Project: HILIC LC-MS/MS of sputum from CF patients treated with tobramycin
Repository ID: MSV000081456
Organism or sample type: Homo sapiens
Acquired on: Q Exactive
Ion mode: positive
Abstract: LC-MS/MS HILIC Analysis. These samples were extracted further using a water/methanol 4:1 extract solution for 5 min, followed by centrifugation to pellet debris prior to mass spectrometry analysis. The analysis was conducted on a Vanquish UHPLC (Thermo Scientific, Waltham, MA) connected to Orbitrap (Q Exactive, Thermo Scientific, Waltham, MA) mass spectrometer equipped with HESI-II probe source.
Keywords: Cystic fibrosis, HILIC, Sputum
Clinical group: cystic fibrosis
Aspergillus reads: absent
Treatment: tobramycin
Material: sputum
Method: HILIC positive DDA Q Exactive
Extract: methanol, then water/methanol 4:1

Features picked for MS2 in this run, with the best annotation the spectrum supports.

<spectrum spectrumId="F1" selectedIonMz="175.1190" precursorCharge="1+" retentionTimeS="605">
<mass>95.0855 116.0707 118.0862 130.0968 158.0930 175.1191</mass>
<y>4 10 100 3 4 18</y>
<annotation>"" "C5H10NO2+ (loss of CH5N3)" "C5H12NO2+ (loss of CH3N3)" "" "" "precursor"</annotation>
</spectrum>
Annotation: C6H15N4O2+; most likely C6H14N4O2 as [M+H]+. No structure assigned. Class: Carboxylic acids and derivatives.
Possible structures for C6H14N4O2 [M+H]+ (probability): Arginine, NC(N)=NCCCC(N)C(=O)O: 0.20; 2-[[amino(hydrazinyl)methylidene]amino]pentanoic acid, CCCC(N=C(N)NN)C(=O)O: 0.06; not listed: 0.74

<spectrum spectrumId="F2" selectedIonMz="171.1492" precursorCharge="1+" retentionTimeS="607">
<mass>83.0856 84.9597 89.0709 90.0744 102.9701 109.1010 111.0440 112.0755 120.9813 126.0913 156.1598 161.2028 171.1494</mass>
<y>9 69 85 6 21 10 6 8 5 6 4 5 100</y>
<annotation>"C6H11+ (loss of C3H8N2O)" "" "C3H9N2O+ (loss of C6H10)" "" "" "C8H13+ (loss of CH6N2O)" "" "C6H10NO+ (loss of C3H9N)" "" "C7H12NO+ (loss of C2H7N)" "" "" "precursor"</annotation>
</spectrum>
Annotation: C9H19N2O+; most likely C9H18N2O as [M+H]+. No structure assigned.

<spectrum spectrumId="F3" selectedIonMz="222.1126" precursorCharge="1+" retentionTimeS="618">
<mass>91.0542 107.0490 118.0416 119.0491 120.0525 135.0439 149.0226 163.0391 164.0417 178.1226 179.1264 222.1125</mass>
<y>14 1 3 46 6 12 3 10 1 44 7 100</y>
<annotation>"C7H7+" "" "" "C8H7O+" "" "C8H7O2+ (loss of C4H9NO)" "C8H5O3+ (loss of C4H11N)" "C9H7O3+ (loss of C3H9N)" "" "C11H16NO+ (loss of CO2)" "" "precursor"</annotation>
</spectrum>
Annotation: Composition C12H16NO3+; not identified further.

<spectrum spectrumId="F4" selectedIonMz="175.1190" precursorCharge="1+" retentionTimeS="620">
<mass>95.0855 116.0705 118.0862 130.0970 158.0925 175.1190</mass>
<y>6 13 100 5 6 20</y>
<annotation>"" "C5H10NO2+ (loss of CH5N3)" "C5H12NO2+ (loss of CH3N3)" "C5H12N3O+ (loss of CH3NO)" "C6H12N3O2+ (loss of NH3)" "precursor"</annotation>
</spectrum>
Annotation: C6H15N4O2+; most likely C6H14N4O2 as [M+H]+. No structure assigned. Class: Carboxylic acids and derivatives.
Possible structures for C6H14N4O2 [M+H]+ (probability): Arginine, NC(N)=NCCCC(N)C(=O)O: 0.20; 2-[[amino(hydrazinyl)methylidene]amino]pentanoic acid, CCCC(N=C(N)NN)C(=O)O: 0.06; not listed: 0.74

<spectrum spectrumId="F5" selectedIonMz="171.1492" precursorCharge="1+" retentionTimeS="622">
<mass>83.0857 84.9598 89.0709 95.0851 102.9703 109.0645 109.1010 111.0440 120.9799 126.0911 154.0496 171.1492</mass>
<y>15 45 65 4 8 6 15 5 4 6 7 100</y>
<annotation>"C6H11+ (loss of C3H8N2O)" "" "C3H9N2O+ (loss of C6H10)" "C7H11+ (loss of C2H8N2O)" "" "" "C8H13+ (loss of CH6N2O)" "" "" "C7H12NO+ (loss of C2H7N)" "" "precursor"</annotation>
</spectrum>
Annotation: C9H19N2O+; most likely C9H18N2O as [M+H]+. No structure assigned.
Possible structures for C9H18N2O [M+H]+ (probability): 2-amino-N-cyclohexylpropanamide, CC(N)C(=O)NC1CCCCC1: 0.18; not listed: 0.82

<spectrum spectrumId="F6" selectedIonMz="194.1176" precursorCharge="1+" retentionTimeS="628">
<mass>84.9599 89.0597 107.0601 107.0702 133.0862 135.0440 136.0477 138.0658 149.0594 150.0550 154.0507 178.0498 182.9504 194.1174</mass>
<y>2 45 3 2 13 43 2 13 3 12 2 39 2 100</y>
<annotation>"" "" "" "" "" "C8H7O2+ (loss of C3H9N)" "" "" "C9H9O2+ (loss of C2H7N)" "C8H8NO2+ (loss of C3H8)" "" "" "" "precursor"</annotation>
</spectrum>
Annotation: C11H16NO2+; most likely C11H15NO2 as [M+H]+. No structure assigned.

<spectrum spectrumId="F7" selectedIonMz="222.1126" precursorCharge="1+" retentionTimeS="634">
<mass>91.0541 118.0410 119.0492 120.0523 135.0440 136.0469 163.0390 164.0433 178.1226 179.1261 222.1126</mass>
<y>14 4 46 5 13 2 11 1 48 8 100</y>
<annotation>"C7H7+" "" "C8H7O+" "" "C8H7O2+ (loss of C4H9NO)" "" "C9H7O3+ (loss of C3H9N)" "" "C11H16NO+ (loss of CO2)" "" "precursor"</annotation>
</spectrum>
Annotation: Composition C12H16NO3+; not identified further.

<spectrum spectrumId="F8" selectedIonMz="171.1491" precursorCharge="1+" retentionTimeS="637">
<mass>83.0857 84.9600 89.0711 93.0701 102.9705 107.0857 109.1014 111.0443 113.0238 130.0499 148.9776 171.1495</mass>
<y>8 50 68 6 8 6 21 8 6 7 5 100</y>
<annotation>"C6H11+ (loss of C3H8N2O)" "" "C3H9N2O+ (loss of C6H10)" "C7H9+ (loss of C2H10N2O)" "" "C8H11+ (loss of CH8N2O)" "C8H13+ (loss of CH6N2O)" "" "" "" "" "precursor"</annotation>
</spectrum>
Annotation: C9H19N2O+; most likely C9H18N2O as [M+H]+. No structure assigned.

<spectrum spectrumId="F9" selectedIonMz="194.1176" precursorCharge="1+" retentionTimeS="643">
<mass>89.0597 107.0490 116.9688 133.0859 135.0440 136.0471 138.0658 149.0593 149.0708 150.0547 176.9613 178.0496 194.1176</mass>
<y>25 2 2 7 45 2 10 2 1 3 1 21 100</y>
<annotation>"" "C7H7O+ (loss of C4H9NO)" "" "" "C8H7O2+ (loss of C3H9N)" "" "" "" "" "C8H8NO2+ (loss of C3H8)" "" "" "precursor"</annotation>
</spectrum>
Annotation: Composition C11H16NO2+; not identified further.

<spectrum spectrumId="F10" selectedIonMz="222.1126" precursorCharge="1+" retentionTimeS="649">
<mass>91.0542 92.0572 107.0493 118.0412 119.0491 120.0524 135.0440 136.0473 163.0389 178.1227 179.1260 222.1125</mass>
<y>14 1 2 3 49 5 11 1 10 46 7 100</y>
<annotation>"C7H7+" "" "" "" "C8H7O+" "" "C8H7O2+ (loss of C4H9NO)" "" "C9H7O3+ (loss of C3H9N)" "C11H16NO+ (loss of CO2)" "" "precursor"</annotation>
</spectrum>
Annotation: Composition C12H16NO3+; not identified further.

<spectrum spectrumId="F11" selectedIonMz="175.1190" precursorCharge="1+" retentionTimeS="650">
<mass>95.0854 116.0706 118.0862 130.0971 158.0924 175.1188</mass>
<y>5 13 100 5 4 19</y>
<annotation>"" "C5H10NO2+ (loss of CH5N3)" "C5H12NO2+ (loss of CH3N3)" "C5H12N3O+ (loss of CH3NO)" "" "precursor"</annotation>
</spectrum>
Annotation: C6H15N4O2+; most likely C6H14N4O2 as [M+H]+. No structure assigned.
Possible structures for C6H14N4O2 [M+H]+ (probability): Arginine, NC(N)=NCCCC(N)C(=O)O: 0.20; 2-[[amino(hydrazinyl)methylidene]amino]pentanoic acid, CCCC(N=C(N)NN)C(=O)O: 0.06; not listed: 0.74

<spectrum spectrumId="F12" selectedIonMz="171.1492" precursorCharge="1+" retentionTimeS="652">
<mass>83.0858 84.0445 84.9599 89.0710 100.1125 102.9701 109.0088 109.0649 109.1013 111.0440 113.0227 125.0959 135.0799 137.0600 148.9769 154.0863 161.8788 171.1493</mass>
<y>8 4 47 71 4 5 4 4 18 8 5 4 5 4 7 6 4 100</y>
<annotation>"C6H11+ (loss of C3H8N2O)" "C4H6NO+ (loss of C5H13N)" "" "C3H9N2O+ (loss of C6H10)" "C6H14N+ (loss of C3H5NO)" "" "" "" "C8H13+ (loss of CH6N2O)" "" "" "C8H13O+ (loss of CH6N2)" "" "" "" "" "" "precursor"</annotation>
</spectrum>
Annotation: C9H19N2O+; most likely C9H18N2O as [M+H]+. No structure assigned.
Possible structures for C9H18N2O [M+H]+ (probability): 2-amino-N-cyclohexylpropanamide, CC(N)C(=O)NC1CCCCC1: 0.18; not listed: 0.82
